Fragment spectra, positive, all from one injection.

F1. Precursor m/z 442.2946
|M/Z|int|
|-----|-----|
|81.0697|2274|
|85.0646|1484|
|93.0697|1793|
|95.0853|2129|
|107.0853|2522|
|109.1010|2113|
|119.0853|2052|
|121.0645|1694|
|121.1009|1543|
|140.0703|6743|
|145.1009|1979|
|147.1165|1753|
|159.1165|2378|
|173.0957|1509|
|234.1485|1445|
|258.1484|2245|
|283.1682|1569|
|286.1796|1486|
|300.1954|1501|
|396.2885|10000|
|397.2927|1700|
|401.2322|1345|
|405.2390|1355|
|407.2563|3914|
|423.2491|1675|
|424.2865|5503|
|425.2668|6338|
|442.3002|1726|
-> The ion is C27H40NO4+. Confidence 0.95. Elutes at 308 s.
Annotated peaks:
- m/z 81.0697 C6H9+
- m/z 85.0646 C5H9O+
- m/z 93.0697 C7H9+
- m/z 95.0853 C7H11+
- m/z 107.0853 C8H11+
- m/z 109.1010 C8H13+
- m/z 119.0853 C9H11+
- m/z 121.0645 C8H9O+
- m/z 140.0703 C7H10NO2+
- m/z 145.1009 C11H13+
- m/z 147.1165 C11H15+
- m/z 159.1165 C12H15+
- m/z 173.0957 C12H13O+
- m/z 234.1485 C14H20NO2+
- m/z 258.1484 C16H20NO2+ (loss of C11H20O2)
- m/z 283.1682 C19H23O2+ (loss of C8H17NO2)
- m/z 286.1796 C18H24NO2+ (loss of C9H16O2)
- m/z 300.1954 C19H26NO2+ (loss of C8H14O2)
- m/z 396.2885 C26H38NO2+ (loss of CH2O2)
- m/z 407.2563 C27H35O3+ (loss of H2O + NH3)
- m/z 425.2668 C27H37O4+ (loss of NH3)

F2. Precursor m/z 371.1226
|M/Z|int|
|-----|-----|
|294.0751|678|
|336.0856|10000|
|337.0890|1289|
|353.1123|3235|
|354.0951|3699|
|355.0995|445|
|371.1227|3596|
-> The ion is C19H19N2O6+. Confidence 0.97. Elutes at 264 s.
Annotated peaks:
- m/z 294.0751 C17H12NO4+ (loss of C2H7NO2)
- m/z 336.0856 C19H14NO5+ (loss of H2O + NH3)
- m/z 353.1123 C19H17N2O5+ (loss of H2O)
- m/z 371.1227 C19H19N2O6+ precursor

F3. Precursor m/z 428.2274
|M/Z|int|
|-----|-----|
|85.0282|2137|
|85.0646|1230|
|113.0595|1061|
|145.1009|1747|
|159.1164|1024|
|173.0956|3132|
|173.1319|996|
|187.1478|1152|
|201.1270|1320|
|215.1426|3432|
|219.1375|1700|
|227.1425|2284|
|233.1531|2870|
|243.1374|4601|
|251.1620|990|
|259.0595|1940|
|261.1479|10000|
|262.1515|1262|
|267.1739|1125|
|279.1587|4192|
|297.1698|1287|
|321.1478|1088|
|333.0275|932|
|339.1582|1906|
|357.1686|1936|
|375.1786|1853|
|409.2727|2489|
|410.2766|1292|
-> Ion C21H34NO8+, likely [M+NH4]+ of C21H30O8; structure open. Confidence 0.97. Elutes at 274 s.
Annotated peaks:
- m/z 85.0282 C4H5O2+
- m/z 85.0646 C5H9O+
- m/z 113.0595 C6H9O2+
- m/z 145.1009 C11H13+
- m/z 159.1164 C12H15+
- m/z 173.0956 C12H13O+
- m/z 173.1319 C13H17+
- m/z 187.1478 C14H19+
- m/z 201.1270 C14H17O+
- m/z 215.1426 C15H19O+
- m/z 219.1375 C14H19O2+
- m/z 227.1425 C16H19O+
- m/z 233.1531 C15H21O2+ (loss of C6H13NO6)
- m/z 261.1479 C16H21O3+ (loss of C5H13NO5)
- m/z 267.1739 C19H23O+ (loss of C2H11NO7)
- m/z 279.1587 C16H23O4+ (loss of C5H11NO4)
- m/z 297.1698 C16H25O5+ (loss of C5H9NO3)
- m/z 339.1582 C21H23O4+ (loss of H11NO4)
- m/z 357.1686 C21H25O5+ (loss of H9NO3)
- m/z 375.1786 C21H27O6+ (loss of 2 H2O + NH3)

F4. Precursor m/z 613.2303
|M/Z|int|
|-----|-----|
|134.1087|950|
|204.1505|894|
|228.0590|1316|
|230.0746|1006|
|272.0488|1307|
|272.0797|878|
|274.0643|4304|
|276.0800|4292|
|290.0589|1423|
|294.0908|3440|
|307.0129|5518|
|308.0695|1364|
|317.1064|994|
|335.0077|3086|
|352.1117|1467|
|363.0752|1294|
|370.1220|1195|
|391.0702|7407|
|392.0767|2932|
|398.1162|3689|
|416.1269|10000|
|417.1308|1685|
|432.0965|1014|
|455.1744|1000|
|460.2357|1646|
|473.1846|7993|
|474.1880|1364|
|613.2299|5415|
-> Unassigned. Elutes at 286 s.

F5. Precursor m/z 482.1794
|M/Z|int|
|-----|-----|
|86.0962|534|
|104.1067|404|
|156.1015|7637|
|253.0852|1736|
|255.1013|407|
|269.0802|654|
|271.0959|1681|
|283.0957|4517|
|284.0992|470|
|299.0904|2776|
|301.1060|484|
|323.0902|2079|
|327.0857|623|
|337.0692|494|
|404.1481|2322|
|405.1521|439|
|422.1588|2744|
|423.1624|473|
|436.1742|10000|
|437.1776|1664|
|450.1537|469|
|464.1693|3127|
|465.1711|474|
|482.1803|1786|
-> The ion is C26H28NO8+. Confidence 1.00. Elutes at 295 s.
Annotated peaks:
- m/z 86.0962 C5H12N+
- m/z 104.1067 C5H14NO+
- m/z 156.1015 C8H14NO2+
- m/z 253.0852 C16H13O3+
- m/z 255.1013 C16H15O3+
- m/z 269.0802 C16H13O4+
- m/z 271.0959 C16H15O4+
- m/z 283.0957 C17H15O4+ (loss of C9H13NO4)
- m/z 299.0904 C17H15O5+ (loss of C9H13NO3)
- m/z 301.1060 C17H17O5+ (loss of C9H11NO3)
- m/z 323.0902 C19H15O5+ (loss of C7H13NO3)
- m/z 327.0857 C18H15O6+ (loss of C8H13NO2)
- m/z 337.0692 C19H13O6+ (loss of C7H15NO2)
- m/z 404.1481 C24H22NO5+ (loss of C2H6O3)
- m/z 422.1588 C24H24NO6+ (loss of C2H4O2)
- m/z 436.1742 C25H26NO6+ (loss of CH2O2)
- m/z 450.1537 C25H24NO7+ (loss of CH4O)
- m/z 464.1693 C26H26NO7+ (loss of H2O)
- m/z 482.1803 C26H28NO8+ precursor

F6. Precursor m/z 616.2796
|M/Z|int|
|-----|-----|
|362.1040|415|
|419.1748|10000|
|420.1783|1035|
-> No annotation. Elutes at 310 s.

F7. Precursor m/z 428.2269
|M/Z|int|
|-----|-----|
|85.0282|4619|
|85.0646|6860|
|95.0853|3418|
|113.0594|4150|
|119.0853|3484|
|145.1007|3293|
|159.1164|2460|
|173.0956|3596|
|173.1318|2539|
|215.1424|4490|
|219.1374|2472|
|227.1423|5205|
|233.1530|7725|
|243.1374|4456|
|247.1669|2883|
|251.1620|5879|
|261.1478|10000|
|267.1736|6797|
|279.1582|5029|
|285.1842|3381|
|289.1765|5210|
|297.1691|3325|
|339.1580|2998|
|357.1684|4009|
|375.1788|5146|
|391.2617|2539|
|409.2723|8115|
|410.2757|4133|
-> The ion is C21H34NO8+. Confidence 0.99. Elutes at 303 s.
Annotated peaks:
- m/z 85.0282 C4H5O2+
- m/z 85.0646 C5H9O+
- m/z 95.0853 C7H11+
- m/z 113.0594 C6H9O2+
- m/z 119.0853 C9H11+
- m/z 145.1007 C11H13+
- m/z 159.1164 C12H15+
- m/z 173.0956 C12H13O+
- m/z 173.1318 C13H17+
- m/z 215.1424 C15H19O+
- m/z 219.1374 C14H19O2+
- m/z 227.1423 C16H19O+
- m/z 233.1530 C15H21O2+ (loss of C6H13NO6)
- m/z 261.1478 C16H21O3+ (loss of C5H13NO5)
- m/z 267.1736 C19H23O+ (loss of C2H11NO7)
- m/z 279.1582 C16H23O4+ (loss of C5H11NO4)
- m/z 285.1842 C19H25O2+ (loss of C2H9NO6)
- m/z 297.1691 C16H25O5+ (loss of C5H9NO3)
- m/z 339.1580 C21H23O4+ (loss of H11NO4)
- m/z 357.1684 C21H25O5+ (loss of H9NO3)
- m/z 375.1788 C21H27O6+ (loss of 2 H2O + NH3)

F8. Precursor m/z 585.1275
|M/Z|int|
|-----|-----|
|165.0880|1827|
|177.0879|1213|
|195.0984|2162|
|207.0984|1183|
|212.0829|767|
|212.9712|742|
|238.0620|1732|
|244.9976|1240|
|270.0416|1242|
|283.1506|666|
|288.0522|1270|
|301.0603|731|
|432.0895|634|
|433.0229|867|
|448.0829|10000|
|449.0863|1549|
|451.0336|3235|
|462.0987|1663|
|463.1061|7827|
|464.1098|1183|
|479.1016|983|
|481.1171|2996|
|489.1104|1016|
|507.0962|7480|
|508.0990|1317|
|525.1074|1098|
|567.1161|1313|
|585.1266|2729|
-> Level 4: C24H19F2N8O8+. Elutes at 284 s.
Annotated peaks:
- m/z 165.0880 C6H9N6+
- m/z 177.0879 C7H9N6+
- m/z 479.1016 C21H13F2N8O4+ (loss of C3H6O4)
- m/z 507.0962 C22H13F2N8O5+ (loss of C2H6O3)
- m/z 525.1074 C22H15F2N8O6+ (loss of C2H4O2)
- m/z 567.1161 C24H17F2N8O7+ (loss of H2O)
- m/z 585.1266 C24H19F2N8O8+ precursor

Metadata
Species: Alternaria
MS platform: Q Exactive
Preparation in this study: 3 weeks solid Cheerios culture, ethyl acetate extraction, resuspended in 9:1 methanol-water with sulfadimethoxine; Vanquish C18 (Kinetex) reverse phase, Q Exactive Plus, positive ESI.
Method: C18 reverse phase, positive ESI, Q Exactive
Time: 3 weeks
Material: fungal culture extract
Extract: ethyl acetate
Study: Chemical and Genetic Fungal Diversity
Repository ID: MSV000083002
